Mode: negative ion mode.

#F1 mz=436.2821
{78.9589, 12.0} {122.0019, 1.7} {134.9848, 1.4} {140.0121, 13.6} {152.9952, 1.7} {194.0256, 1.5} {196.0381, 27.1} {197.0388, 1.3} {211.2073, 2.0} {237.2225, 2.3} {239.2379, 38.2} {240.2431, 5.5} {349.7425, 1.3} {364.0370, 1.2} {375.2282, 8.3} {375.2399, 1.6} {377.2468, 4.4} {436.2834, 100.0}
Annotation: Ion formula C21H43NO6P-; adduct and structure open. Likely class: Glycerophospholipids. RT 9.0 min. Collision energy 15.
Peak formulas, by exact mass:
- 436.2834: precursor
- 377.2468: C19H38O5P- (loss of C2H5NO)
- 375.2282: C19H36O5P- (loss of C2H7NO)
- 239.2379: C16H31O- (loss of C5H12NO5P)
- 237.2225: C16H29O- (loss of C5H14NO5P)
- 211.2073: C14H27O-
- 196.0381: C5H11NO5P-
- 152.9952: C3H6O5P-
- 140.0121: C2H7NO4P-
- 122.0019: C2H5NO3P-
- 78.9589: O3P-

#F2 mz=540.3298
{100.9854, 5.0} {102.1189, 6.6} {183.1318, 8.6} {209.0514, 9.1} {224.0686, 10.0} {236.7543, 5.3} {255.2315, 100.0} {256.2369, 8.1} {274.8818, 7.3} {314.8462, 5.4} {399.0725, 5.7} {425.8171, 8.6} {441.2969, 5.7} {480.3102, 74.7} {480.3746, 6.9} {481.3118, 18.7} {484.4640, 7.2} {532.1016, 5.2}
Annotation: Lipid: LPC 16:0 (C24H50NO7P, [M+HCOO]-). The spectrum gives chain length, not branching or attachment site. RT 8.8 min. Collision energy 15.
Peak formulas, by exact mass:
- 480.3102: C23H47NO7P- (loss of C2H4O2)
- 441.2969: C21H46O7P- (loss of C4H5NO2)
- 255.2315: C16H31O2-
- 224.0686: C7H15NO5P-

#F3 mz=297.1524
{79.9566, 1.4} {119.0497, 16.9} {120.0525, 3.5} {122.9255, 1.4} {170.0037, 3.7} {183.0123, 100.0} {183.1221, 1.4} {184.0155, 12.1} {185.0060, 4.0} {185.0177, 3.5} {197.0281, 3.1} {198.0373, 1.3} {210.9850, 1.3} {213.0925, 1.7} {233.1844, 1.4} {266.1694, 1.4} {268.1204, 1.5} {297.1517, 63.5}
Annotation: C16H25O3S-; most likely C16H26O3S as [M-H]-. No structure assigned. Likely class: Benzene and substituted derivatives. RT 10.4 min. Collision energy 15.
Peak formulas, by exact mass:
- 297.1517: precursor
- 183.0123: C8H7O3S- (loss of C8H18)
- 119.0497: C8H7O- (loss of C8H18O2S)
Possible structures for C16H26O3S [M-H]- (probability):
- 4-decan-3-ylbenzenesulfonic acid, CCCCCCCC(CC)c1ccc(S(=O)(=O)O)cc1, p=0.18
- 4-decan-2-ylbenzenesulfonic acid, CCCCCCCCC(C)c1ccc(S(=O)(=O)O)cc1, p=0.07
- 4-decylbenzenesulfonic acid, CCCCCCCCCCc1ccc(S(=O)(=O)O)cc1, p=0.05
- 4-decan-5-ylbenzenesulfonic acid, CCCCCC(CCCC)c1ccc(S(=O)(=O)O)cc1, p=0.04
- C10-LAS, CCCCCCC(CCC)c1ccc(S(=O)(=O)O)cc1, p=0.04
- something else, p=0.62

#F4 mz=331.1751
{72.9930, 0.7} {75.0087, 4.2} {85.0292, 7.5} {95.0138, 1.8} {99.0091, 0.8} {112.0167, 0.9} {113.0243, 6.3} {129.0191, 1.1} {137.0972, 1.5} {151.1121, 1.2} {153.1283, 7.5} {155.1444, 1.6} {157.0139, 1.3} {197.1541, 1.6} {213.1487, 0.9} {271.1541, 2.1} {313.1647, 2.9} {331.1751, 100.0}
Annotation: Ion formula C16H27O7-; adduct and structure open. RT 6.9 min. Collision energy 15.
Peak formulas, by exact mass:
- 331.1751: precursor
- 313.1647: C16H25O6- (loss of H2O)
- 271.1541: C14H23O5- (loss of C2H4O2)
- 213.1487: C12H21O3- (loss of C4H6O4)
- 197.1541: C12H21O2- (loss of C4H6O5)
- 157.0139: C6H5O5- (loss of C10H22O2)
- 155.1444: C10H19O- (loss of C6H8O6)
- 153.1283: C10H17O- (loss of C6H10O6)
- 151.1121: C10H15O- (loss of C6H12O6)
- 137.0972: C9H13O- (loss of C7H14O6)
- 129.0191: C5H5O4-
- 113.0243: C5H5O3-
- 99.0091: C4H3O3-
- 95.0138: C5H3O2-
- 85.0292: C4H5O2-
- 75.0087: C2H3O3-
- 72.9930: C2HO3-

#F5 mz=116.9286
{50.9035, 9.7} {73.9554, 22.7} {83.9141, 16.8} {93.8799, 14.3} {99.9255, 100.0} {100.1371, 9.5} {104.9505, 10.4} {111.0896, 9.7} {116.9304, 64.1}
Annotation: No confident match or formula. RT 9.0 min. Collision energy 15.

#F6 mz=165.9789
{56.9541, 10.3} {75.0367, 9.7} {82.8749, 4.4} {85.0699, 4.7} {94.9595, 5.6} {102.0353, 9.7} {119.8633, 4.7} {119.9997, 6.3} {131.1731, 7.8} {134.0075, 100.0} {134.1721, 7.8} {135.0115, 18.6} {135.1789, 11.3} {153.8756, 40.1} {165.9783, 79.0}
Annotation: [M-H]- of C7H5NS2: 2-Mercaptobenzothiazole, Sc1nc2ccccc2s1. Likely class: Benzothiazoles. RT 9.5 min. Collision energy 15.
Peak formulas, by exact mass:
- 165.9783: precursor
- 134.0075: C7H4NS- (loss of S)
- 102.0353: C7H4N- (loss of S2)
Possible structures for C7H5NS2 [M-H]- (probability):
- 2-Mercaptobenzothiazole, Sc1nc2ccccc2s1, p=1.00
- something else, p=0.00

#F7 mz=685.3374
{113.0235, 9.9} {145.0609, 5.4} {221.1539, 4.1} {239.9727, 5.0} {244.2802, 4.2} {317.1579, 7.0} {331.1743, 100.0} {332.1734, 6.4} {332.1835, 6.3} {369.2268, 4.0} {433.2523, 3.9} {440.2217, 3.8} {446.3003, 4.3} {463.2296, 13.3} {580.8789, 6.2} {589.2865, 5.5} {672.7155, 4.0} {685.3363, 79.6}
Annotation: Unknown. RT 6.9 min. Collision energy 15.

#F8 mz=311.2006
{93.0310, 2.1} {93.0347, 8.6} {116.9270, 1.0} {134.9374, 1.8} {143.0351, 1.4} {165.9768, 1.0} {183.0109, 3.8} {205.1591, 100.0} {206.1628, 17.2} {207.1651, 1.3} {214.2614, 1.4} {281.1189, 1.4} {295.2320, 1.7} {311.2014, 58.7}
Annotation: C21H27O2-; most likely C21H28O2 as [M-H]-. No structure assigned. Likely class: Benzene and substituted derivatives. RT 9.3 min. Collision energy 15.
Peak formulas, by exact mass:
- 311.2014: precursor
- 205.1591: C14H21O- (loss of C7H6O)
- 93.0347: C6H5O-
Possible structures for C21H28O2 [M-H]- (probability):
- CC(C)(C)c1cc(Cc2ccccc2O)c(O)c(C(C)(C)C)c1 (in silico), p=0.14
- 2,6-ditert-butyl-4-[(2-hydroxyphenyl)methyl]phenol, CC(C)(C)c1cc(Cc2ccccc2O)cc(C(C)(C)C)c1O, p=0.09
- something else, p=0.77

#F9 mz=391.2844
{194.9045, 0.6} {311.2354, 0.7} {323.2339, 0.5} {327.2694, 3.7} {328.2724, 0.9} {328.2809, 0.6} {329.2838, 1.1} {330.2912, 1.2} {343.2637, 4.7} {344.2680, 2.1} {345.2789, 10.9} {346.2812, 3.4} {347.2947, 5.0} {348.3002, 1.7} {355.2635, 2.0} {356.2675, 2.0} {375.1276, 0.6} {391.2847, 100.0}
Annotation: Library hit: Deoxycholic acid; C24H40O4; [M-H]-; CC(CCC(=O)O)C1CCC2C3CCC4CC(O)CCC4(C)C3CC(O)C12C. A positional isomer or stereoisomer could give the same spectrum. (Lipids and lipid-like molecules / Steroids and steroid derivatives). RT 8.2 min. Collision energy 15.
Peak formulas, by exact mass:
- 391.2847: precursor
- 355.2635: C24H35O2- (loss of 2 H2O)
- 347.2947: C23H39O2- (loss of CO2)
- 345.2789: C23H37O2- (loss of CH2O2)
- 343.2637: C23H35O2- (loss of CH4O2)
- 329.2838: C23H37O- (loss of CH2O3)
- 327.2694: C23H35O- (loss of CH2O2 + H2O)

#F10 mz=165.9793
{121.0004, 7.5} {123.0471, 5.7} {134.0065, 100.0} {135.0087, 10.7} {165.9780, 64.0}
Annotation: C7H4NS2-; most likely C7H5NS2 as [M-H]-. No structure assigned. RT 10.5 min. Collision energy 15.
Peak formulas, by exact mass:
- 165.9780: precursor
- 134.0065: C7H4NS- (loss of S)
Possible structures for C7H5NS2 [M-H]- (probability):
- 2-Mercaptobenzothiazole, Sc1nc2ccccc2s1, p=0.32
- something else, p=0.68

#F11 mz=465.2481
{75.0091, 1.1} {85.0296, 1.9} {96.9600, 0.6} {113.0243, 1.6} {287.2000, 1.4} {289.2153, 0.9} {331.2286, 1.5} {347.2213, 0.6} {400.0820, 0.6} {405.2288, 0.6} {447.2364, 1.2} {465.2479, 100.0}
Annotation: Ion formula C25H37O8-; adduct and structure open. Likely class: Steroids and steroid derivatives. RT 7.2 min. Collision energy 15.
Peak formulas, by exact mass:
- 465.2479: precursor
- 447.2364: C25H35O7- (loss of H2O)
- 405.2288: C23H33O6- (loss of C2H4O2)
- 347.2213: C21H31O4- (loss of C4H6O4)
- 331.2286: C21H31O3- (loss of C4H6O5)
- 289.2153: C19H29O2- (loss of C6H8O6)
- 287.2000: C19H27O2- (loss of C6H10O6)
- 113.0243: C5H5O3-
- 85.0296: C4H5O2-
- 75.0091: C2H3O3-

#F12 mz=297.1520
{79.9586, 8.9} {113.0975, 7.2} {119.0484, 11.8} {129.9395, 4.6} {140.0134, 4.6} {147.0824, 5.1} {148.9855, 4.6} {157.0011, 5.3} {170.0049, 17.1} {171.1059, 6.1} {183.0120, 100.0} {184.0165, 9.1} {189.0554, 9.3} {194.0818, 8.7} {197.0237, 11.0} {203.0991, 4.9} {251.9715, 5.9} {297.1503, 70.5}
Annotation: C16H25O3S-; most likely C16H26O3S as [M-H]-. No structure assigned. Likely class: Benzene and substituted derivatives. RT 9.2 min. Collision energy 15.
Peak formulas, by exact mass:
- 297.1503: precursor
- 183.0120: C8H7O3S- (loss of C8H18)
- 147.0824: C10H11O- (loss of C6H14O2S)
- 113.0975: C7H13O- (loss of C9H12O2S)
Possible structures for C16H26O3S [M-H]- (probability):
- 4-decylbenzenesulfonic acid, CCCCCCCCCCc1ccc(S(=O)(=O)O)cc1, p=0.13
- 4-decan-3-ylbenzenesulfonic acid, CCCCCCCC(CC)c1ccc(S(=O)(=O)O)cc1, p=0.09
- something else, p=0.78

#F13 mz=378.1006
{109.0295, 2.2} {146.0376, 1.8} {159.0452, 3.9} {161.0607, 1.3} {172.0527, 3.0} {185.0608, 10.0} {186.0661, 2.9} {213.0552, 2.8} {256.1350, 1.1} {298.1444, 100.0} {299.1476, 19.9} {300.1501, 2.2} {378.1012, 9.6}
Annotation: C18H20NO6S-; most likely C18H21NO6S as [M-H]-. No structure assigned. RT 7.2 min. Collision energy 15.
Peak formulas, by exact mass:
- 378.1012: precursor
- 298.1444: C18H20NO3- (loss of SO3)
- 185.0608: C12H9O2- (loss of C6H11NO4S)

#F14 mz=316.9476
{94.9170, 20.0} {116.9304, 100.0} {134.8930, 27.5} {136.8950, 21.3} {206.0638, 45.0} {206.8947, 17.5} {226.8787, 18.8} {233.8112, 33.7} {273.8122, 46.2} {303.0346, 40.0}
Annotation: Not annotated. RT 9.7 min. Collision energy 15.

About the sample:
MS platform: Waters SYNAPT G2-S
